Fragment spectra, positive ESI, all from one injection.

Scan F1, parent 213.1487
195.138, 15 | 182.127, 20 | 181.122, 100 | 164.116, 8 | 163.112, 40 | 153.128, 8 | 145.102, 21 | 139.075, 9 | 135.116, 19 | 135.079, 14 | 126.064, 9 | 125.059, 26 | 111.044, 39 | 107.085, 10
C12H21O3+; most likely C12H20O3 as [M+H]+. No structure assigned. Estimated probability 0.93. Observed at 4.1 min.
Structure candidates for C12H20O3 [M+H]+, most likely first: 3-hexylidene-4-methoxy-5-methyloxolan-2-one, CCCCCC=C1C(=O)OC(C)C1OC (6%) | 3-hexan-2-yl-4-(methoxymethyl)-2H-furan-5-one, CCCCC(C)C1=C(COC)C(=O)OC1 (4%) | 5-methoxy-3,4-dimethyl-5-pentylfuran-2-one, CCCCCC1(OC)OC(=O)C(C)=C1C (4%) | something else (86%)

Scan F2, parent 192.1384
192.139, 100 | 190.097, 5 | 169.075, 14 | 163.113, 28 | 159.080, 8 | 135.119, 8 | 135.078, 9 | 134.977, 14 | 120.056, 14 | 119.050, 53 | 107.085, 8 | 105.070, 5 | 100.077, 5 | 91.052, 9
Fragments: 163.113 C11H15O+, 119.050 C8H7O+, 107.085 C8H11+, 105.070 C8H9+. Composition C12H18NO+; not identified further. Estimated probability 1.00. Observed at 3.2 min.

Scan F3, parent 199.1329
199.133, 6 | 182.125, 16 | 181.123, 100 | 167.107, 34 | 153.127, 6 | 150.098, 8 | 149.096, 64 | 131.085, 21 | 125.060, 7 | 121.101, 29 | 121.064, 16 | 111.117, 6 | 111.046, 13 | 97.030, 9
Fragments: 181.123 C11H17O2+, 167.107 C10H15O2+, 149.096 C10H13O+. Composition C11H19O3+; not identified further. Estimated probability 1.00. Observed at 3.9 min.

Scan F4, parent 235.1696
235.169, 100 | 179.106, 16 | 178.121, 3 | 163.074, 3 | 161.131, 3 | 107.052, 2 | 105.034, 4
C15H23O2+; most likely C15H22O2 as [M+H]+. No structure assigned. Estimated probability 0.91. Observed at 5.2 min.
Structure candidates for C15H22O2 [M+H]+, most likely first: 3,5-Ditert-butyl-4-hydroxybenzaldehyde, CC(C)(C)c1cc(C=O)cc(C(C)(C)C)c1O (21%) | 3,5-Di-tert-butylsalicylaldehyde, CC(C)(C)c1cc(C=O)c(O)c(C(C)(C)C)c1 (8%) | 3,5-Di-tert-butylbenzoic acid, CC(C)(C)c1cc(C(=O)O)cc(C(C)(C)C)c1 (4%) | something else (67%)

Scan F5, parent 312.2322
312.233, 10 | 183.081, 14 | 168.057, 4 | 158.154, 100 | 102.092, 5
Fragments: 183.081 C13H11O+, 158.154 C9H20NO+, 102.092 C5H12NO+. Best ion formula, uncertain: C21H30NO+. Estimated probability 0.76. Observed at 3.3 min.

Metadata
Organism: Cyanobacteria
Acquired on: maXis
Title: Cyanobacteria Plate 32 33 34
Tags: cyanobacterial extracts
Accession: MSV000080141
